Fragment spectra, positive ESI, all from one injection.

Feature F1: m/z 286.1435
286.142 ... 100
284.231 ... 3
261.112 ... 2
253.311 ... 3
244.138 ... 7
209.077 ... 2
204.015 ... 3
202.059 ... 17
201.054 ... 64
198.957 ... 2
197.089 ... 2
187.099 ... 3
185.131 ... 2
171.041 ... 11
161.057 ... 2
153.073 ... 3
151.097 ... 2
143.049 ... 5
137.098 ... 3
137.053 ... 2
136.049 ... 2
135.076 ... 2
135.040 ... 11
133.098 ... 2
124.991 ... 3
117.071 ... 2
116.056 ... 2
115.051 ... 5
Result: Ion formula C17H20NO3+; adduct and structure open. Likely class: Benzodioxoles. RT = 3.8 min.
Assigned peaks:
286.142: C17H20NO3+ (precursor)
201.054: C12H9O3+ (loss of C5H11N)
143.049: C10H7O+

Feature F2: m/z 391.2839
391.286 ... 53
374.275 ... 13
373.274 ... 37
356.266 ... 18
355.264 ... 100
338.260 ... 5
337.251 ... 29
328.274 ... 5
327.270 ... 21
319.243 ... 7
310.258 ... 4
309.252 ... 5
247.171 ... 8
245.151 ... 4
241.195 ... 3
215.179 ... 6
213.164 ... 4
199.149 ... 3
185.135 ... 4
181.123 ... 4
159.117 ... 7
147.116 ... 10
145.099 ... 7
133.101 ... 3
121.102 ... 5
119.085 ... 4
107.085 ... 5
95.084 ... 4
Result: Ion formula C24H39O4+; adduct and structure open. RT = 3.7 min.
Assigned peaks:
391.286: C24H39O4+ (precursor)
373.274: C24H37O3+ (loss of H2O)
355.264: C24H35O2+ (loss of 2 H2O)
337.251: C24H33O+ (loss of 3 H2O)
215.179: C16H23+
213.164: C16H21+
159.117: C12H15+
147.116: C11H15+
119.085: C9H11+
107.085: C8H11+
95.084: C7H11+

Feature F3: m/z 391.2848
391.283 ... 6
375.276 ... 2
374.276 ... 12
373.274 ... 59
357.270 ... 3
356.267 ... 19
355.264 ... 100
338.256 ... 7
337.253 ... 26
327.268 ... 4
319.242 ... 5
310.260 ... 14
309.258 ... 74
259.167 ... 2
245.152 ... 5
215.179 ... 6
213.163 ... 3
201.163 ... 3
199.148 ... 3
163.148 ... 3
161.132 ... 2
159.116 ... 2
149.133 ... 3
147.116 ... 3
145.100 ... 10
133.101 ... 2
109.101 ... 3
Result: Level 2: 12-Ketolithocholic acid | C24H38O4 | [M+H]+ | CC(CCC(=O)O)C1CCC2C3CCC4CC(O)CCC4(C)C3CC(=O)C12C Stereochemistry is not determined. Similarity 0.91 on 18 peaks. RT = 3.9 min.
Assigned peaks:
391.283: C24H39O4+ (precursor)
373.274: C24H37O3+ (loss of H2O)
355.264: C24H35O2+ (loss of 2 H2O)
337.253: C24H33O+ (loss of 3 H2O)
327.268: C23H35O+ (loss of CH2O2 + H2O)
319.242: C24H31+ (loss of H8O4)
309.258: C23H33+ (loss of CH6O4)
259.167: C17H23O2+
245.152: C16H21O2+
215.179: C16H23+
213.163: C16H21+
201.163: C15H21+
199.148: C15H19+
163.148: C12H19+
161.132: C12H17+
149.133: C11H17+
145.100: C11H13+

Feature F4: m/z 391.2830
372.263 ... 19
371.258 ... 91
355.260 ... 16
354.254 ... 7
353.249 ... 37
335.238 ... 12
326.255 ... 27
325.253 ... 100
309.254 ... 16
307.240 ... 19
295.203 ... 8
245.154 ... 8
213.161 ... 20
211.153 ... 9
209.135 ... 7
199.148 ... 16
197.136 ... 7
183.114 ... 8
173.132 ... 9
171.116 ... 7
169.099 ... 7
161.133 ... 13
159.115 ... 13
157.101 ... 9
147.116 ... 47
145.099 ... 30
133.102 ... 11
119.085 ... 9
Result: Ion formula C24H39O4+; adduct and structure open. Likely class: Steroids and steroid derivatives. RT = 3.9 min.
Assigned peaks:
355.260: C24H35O2+ (loss of 2 H2O)
325.253: C23H33O+ (loss of CH6O3)
309.254: C23H33+ (loss of CH6O4)
307.240: C23H31+ (loss of CH8O4)
295.203: C21H27O+ (loss of C3H12O3)
245.154: C16H21O2+
199.148: C15H19+
173.132: C13H17+
171.116: C13H15+
161.133: C12H17+
159.115: C12H15+
157.101: C12H13+
147.116: C11H15+
145.099: C11H13+
119.085: C9H11+

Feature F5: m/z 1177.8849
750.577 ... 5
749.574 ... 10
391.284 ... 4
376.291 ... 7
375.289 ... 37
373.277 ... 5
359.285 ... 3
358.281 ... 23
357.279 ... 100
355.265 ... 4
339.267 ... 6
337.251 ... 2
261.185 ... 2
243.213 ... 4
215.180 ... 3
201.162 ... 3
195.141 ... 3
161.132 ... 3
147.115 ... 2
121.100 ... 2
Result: No annotation. RT = 3.8 min

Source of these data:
Organism or sample type: Homo sapiens
Instrument: maXis
Method: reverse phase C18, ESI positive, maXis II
Material: feces
Extract: methanol-water (1:1)
Clinical group: liver cirrhosis
Study: twin study
